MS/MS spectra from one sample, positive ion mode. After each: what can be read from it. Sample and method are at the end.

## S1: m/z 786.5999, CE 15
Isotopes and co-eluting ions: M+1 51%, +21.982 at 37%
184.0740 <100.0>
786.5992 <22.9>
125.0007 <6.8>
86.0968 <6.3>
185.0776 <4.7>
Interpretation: The ion is C44H85NO8P+. Retention 7.0 min.
Peak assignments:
86.0968 C5H12N+
125.0007 C2H6O4P+
184.0740 C5H15NO4P+
786.5992 C44H85NO8P+ (precursor)

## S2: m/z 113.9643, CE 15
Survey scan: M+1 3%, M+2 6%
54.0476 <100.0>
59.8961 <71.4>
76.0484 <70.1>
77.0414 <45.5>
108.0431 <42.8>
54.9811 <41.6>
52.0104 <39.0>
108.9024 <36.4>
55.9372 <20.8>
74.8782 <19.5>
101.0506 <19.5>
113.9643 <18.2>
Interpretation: No confident match or formula. Retention 4.7 min.

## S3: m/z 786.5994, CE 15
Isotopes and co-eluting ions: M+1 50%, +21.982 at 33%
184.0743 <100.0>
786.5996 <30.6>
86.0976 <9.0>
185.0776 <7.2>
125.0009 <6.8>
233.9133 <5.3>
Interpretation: phosphatidylcholine; PC 36:2; C44H84NO8P; [M+H]+. Only the total of carbons and double bonds is known. Retention 7.2 min.
Peak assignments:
86.0976 C5H12N+
125.0009 C2H6O4P+
184.0743 C5H15NO4P+
786.5996 C44H85NO8P+ (precursor)

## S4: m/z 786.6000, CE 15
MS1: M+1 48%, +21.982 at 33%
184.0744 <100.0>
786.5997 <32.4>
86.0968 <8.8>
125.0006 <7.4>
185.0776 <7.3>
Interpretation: The ion is C44H85NO8P+. Retention 6.8 min.
Peak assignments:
86.0968 C5H12N+
125.0006 C2H6O4P+
184.0744 C5H15NO4P+
786.5997 C44H85NO8P+ (precursor)

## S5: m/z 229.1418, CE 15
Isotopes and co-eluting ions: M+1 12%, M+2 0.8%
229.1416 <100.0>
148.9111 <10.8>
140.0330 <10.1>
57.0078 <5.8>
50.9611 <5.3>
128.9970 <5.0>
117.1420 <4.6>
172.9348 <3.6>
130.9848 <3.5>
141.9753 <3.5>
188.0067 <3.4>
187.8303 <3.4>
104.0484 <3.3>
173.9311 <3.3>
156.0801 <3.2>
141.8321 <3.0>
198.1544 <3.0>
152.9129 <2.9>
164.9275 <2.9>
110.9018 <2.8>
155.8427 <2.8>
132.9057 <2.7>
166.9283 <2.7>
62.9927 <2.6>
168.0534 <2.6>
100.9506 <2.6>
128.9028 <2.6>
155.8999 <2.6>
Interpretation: Not annotated. Retention 5.1 min.

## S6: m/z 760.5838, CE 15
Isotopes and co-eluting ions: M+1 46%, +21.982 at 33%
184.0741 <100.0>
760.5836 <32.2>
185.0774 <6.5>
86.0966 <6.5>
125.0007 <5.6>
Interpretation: [M+H]+ of PC 34:1, C42H82NO8P (rule-based lipid annotation). Retention 6.9 min.
Peak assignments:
86.0966 C5H12N+
125.0007 C2H6O4P+
184.0741 C5H15NO4P+
760.5836 C42H83NO8P+ (precursor)

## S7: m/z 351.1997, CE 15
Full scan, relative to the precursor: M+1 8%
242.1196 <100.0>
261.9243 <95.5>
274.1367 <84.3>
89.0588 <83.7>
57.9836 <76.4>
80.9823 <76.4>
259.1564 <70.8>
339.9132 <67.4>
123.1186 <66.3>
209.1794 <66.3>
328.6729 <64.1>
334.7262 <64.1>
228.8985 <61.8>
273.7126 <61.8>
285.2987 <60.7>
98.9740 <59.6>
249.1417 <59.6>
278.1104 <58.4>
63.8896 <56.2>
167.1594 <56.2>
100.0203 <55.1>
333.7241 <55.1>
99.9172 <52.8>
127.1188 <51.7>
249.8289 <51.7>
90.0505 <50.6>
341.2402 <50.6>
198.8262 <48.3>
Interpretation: Unassigned. Retention 5.6 min.

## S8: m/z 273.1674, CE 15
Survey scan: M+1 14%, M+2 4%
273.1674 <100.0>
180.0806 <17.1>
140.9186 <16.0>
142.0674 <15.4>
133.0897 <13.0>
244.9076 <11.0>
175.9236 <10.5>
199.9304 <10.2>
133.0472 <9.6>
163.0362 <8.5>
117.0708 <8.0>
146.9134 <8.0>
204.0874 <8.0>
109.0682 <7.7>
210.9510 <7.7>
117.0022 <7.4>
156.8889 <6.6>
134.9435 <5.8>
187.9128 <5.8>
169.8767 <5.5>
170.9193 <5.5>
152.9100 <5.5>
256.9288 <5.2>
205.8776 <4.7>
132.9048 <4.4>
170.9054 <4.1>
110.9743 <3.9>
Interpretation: Unknown. Retention 4.7 min.

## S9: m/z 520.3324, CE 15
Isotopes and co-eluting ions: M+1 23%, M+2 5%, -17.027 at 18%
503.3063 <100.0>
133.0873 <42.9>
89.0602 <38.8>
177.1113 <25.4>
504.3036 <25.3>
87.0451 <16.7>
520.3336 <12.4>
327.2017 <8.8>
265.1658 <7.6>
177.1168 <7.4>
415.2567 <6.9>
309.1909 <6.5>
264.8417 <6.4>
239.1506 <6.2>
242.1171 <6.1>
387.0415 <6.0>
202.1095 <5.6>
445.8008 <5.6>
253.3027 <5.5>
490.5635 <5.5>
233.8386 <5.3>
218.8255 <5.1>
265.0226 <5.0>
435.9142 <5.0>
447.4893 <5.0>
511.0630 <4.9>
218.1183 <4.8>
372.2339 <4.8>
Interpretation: The ion is C22H50NO12+. Retention 3.6 min.
Peak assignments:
87.0451 C4H7O2+
89.0602 C4H9O2+
133.0873 C6H13O3+
177.1113 C8H17O4+
218.1183 C13H16NO2+
239.1506 C10H23O6+
242.1171 C15H16NO2+
265.1658 C12H25O6+
327.2017 C14H31O8+ (loss of C8H19NO4)
503.3063 C22H47O12+ (loss of NH3)
504.3036 C21H46NO12+ (loss of CH4)
520.3336 C22H50NO12+ (precursor)

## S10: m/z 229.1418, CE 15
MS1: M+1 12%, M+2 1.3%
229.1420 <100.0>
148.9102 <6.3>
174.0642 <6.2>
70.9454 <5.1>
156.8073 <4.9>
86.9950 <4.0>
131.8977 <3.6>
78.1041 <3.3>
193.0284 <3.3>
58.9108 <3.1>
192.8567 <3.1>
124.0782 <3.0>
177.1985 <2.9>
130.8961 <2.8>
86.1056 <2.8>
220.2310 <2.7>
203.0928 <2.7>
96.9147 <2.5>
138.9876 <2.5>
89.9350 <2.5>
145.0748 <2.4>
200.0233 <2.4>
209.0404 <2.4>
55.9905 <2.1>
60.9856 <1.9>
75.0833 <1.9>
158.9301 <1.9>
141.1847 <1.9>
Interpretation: Not annotated. Retention 4.5 min.

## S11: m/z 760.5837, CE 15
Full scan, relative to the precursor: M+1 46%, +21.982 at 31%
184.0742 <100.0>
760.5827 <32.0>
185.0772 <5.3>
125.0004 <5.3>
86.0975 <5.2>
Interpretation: Likely formula C42H82NO8P ([M+H]+, ion C42H83NO8P+). Retention 7.2 min.
Peak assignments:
86.0975 C5H12N+
125.0004 C2H6O4P+
184.0742 C5H15NO4P+
760.5827 C42H83NO8P+ (precursor)

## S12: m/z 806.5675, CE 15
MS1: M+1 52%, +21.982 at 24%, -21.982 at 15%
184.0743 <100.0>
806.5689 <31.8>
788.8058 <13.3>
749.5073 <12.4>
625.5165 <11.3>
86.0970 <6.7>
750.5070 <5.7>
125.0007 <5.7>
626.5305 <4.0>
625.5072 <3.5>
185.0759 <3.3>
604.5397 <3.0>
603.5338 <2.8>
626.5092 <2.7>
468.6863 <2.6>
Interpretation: Level 3: PC 38:6 | C46H80NO8P | [M+H]+. Retention 6.9 min.
Peak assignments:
86.0970 C5H12N+
125.0007 C2H6O4P+
184.0743 C5H15NO4P+
749.5073 C43H74O8P+ (loss of C3H7N)
750.5070 C42H73NO8P+ (loss of C4H8)
806.5689 C46H81NO8P+ (precursor)

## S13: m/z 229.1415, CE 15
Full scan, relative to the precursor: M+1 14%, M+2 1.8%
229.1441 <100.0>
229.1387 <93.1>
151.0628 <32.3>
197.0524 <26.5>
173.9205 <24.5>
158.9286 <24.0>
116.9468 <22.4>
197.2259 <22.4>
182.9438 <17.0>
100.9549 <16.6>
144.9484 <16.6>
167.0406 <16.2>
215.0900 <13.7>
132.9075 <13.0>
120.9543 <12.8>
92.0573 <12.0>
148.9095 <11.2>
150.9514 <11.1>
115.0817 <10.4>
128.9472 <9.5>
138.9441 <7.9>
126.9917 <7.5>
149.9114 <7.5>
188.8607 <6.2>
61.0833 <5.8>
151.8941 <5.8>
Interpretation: No annotation. Retention 4.4 min.

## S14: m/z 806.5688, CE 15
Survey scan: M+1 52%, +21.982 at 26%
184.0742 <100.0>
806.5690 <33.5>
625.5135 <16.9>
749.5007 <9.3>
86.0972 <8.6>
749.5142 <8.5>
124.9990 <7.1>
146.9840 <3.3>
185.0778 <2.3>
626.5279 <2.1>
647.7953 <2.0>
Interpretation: Likely formula C46H80NO8P ([M+H]+, ion C46H81NO8P+). Retention 7.1 min.
Peak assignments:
86.0972 C5H12N+
124.9990 C2H6O4P+
184.0742 C5H15NO4P+
749.5142 C43H74O8P+ (loss of C3H7N)
806.5690 C46H81NO8P+ (precursor)

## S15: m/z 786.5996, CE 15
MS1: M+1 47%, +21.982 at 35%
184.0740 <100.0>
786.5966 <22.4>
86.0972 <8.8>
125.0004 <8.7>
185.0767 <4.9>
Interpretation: Level 3: PC 36:2 | C44H84NO8P | [M+H]+. Retention 7.0 min.
Peak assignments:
86.0972 C5H12N+
125.0004 C2H6O4P+
184.0740 C5H15NO4P+
786.5966 C44H85NO8P+ (precursor)

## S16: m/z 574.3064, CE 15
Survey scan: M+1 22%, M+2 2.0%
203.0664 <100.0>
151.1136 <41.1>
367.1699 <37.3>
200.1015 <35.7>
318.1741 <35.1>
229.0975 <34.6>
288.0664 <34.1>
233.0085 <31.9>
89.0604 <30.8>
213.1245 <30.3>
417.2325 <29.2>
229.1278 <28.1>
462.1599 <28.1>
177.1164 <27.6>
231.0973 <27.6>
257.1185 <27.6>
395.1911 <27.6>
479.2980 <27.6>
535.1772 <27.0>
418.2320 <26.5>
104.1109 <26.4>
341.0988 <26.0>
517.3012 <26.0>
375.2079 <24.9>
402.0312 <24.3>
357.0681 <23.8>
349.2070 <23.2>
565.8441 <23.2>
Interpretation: No annotation. Retention 7.0 min.

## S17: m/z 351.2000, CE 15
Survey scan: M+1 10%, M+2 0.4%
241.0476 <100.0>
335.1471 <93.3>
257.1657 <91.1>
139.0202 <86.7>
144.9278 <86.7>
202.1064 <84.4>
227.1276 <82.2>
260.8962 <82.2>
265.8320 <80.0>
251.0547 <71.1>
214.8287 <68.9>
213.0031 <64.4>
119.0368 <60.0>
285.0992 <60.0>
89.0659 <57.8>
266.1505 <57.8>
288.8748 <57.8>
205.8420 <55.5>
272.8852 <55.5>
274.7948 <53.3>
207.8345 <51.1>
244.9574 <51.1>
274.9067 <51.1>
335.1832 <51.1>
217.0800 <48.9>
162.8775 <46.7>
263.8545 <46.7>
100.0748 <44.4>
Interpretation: No confident match or formula. Retention 5.5 min.

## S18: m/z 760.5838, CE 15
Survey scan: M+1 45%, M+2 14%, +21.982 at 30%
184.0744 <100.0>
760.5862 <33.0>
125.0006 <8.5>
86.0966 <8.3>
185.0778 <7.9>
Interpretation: Lipid: PC 34:1 (C42H82NO8P, [M+H]+). Retention 6.8 min.
Peak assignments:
86.0966 C5H12N+
125.0006 C2H6O4P+
184.0744 C5H15NO4P+
760.5862 C42H83NO8P+ (precursor)

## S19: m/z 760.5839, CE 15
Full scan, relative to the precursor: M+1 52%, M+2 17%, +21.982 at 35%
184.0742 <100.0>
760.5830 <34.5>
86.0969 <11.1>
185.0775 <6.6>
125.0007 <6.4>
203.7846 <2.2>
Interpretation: phosphatidylcholine; PC 34:1; C42H82NO8P; [M+H]+. Retention 6.6 min.
Peak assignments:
86.0969 C5H12N+
125.0007 C2H6O4P+
184.0742 C5H15NO4P+
760.5830 C42H83NO8P+ (precursor)

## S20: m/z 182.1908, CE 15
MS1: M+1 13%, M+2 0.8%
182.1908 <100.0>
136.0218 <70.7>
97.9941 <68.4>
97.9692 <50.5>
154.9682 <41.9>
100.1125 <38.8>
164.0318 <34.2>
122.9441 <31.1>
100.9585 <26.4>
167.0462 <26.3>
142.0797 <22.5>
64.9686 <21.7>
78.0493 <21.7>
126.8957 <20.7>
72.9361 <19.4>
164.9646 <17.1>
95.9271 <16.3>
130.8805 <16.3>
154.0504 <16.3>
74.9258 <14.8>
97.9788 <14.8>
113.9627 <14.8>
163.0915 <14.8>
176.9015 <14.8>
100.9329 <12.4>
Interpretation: No annotation. Retention 4.1 min.

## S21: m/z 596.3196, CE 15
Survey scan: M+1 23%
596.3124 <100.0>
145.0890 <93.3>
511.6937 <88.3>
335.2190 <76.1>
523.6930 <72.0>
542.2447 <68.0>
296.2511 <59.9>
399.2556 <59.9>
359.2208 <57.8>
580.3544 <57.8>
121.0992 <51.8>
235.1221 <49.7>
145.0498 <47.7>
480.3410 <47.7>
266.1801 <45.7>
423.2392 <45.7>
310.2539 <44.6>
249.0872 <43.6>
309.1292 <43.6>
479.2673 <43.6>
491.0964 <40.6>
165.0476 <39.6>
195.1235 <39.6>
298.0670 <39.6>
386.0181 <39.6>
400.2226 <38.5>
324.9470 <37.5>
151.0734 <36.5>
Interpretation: Unassigned. Retention 7.1 min.

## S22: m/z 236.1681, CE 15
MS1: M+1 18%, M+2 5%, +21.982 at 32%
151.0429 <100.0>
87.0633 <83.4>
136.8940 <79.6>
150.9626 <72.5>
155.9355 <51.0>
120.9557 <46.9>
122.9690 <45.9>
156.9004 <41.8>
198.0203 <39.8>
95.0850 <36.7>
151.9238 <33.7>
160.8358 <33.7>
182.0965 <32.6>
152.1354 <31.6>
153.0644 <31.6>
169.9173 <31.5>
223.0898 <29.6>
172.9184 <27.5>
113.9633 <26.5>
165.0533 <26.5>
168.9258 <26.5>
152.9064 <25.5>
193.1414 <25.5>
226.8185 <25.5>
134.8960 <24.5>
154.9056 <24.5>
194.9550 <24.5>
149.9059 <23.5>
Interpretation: Unknown. Retention 4.0 min.

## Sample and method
Mass spectrometer: Waters SYNAPT G2-S
